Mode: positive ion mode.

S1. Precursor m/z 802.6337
strong (>30%): 802.636 [C45H89NO8P+ precursor]
medium (5-30%): 184.074 [C5H15NO4P+] 640.627 [C40H82NO4+ (loss of C5H7O4P)] 776.616 [C43H87NO8P+ (loss of C2H2)]
weak (<5%): 551.330 607.391 622.616 [C40H80NO3+ (loss of C5H9O5P)] 663.457 759.535 800.053
Identity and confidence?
Lipid: PC 37:1 (C45H88NO8P, [M+H]+). Observed at 461 s.

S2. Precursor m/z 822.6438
strong (>30%): 822.644 [C48H89NO7P+ precursor]
medium (5-30%): 184.074 [C5H15NO4P+] 802.635 805.605
weak (<5%): 622.490 639.589 640.625 [C40H82NO4+ (loss of C8H7O3P)] 763.581 802.578 806.574
Which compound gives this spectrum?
Lipid: PC O-40:5 (C48H88NO7P, [M+H]+). Observed at 462 s.

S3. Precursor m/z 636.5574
strong (>30%): 337.276 [C21H37O3+] 339.291 [C21H39O3+] 601.522 [C39H69O4+ (loss of H2O + NH3)] 636.560 [C39H74NO5+ precursor]
medium (5-30%): 619.533 [C39H71O5+ (loss of NH3)]
weak (<5%): 263.237
Best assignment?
Head-group and chain ions give diacylglycerol: DG 18:1_18:2, C39H70O5, [M+NH4]+. Observed at 463 s.

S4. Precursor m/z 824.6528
strong (>30%): 799.673 824.655 [C48H91NO7P+ precursor]
medium (5-30%): 184.074 [C5H15NO4P+]
weak (<5%): 641.549 765.547 796.624 813.691
What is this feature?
ether phosphatidylcholine; PC O-40:4; C48H90NO7P; [M+H]+. Observed at 465 s.

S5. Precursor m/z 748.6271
strong (>30%): 730.574 748.621 [C42H87NO7P+ precursor]
medium (5-30%): 184.073 [C5H15NO4P+] 339.288 [C21H39O3+] 392.292 [C20H43NO4P+] 589.552
weak (<5%): 294.321 307.300 [C21H39O+] 562.552 607.570 [C39H75O4+ (loss of C3H12NO3P)]
Best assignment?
Level 3: PC O-34:0 | C42H86NO7P | [M+H]+. Observed at 468 s.

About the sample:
Organism or sample type: Mus musculus
Sample metadata: time: 10 months; material: plasma; treatment: maternal Mediterranean high-fat diet, no BPA
Dataset: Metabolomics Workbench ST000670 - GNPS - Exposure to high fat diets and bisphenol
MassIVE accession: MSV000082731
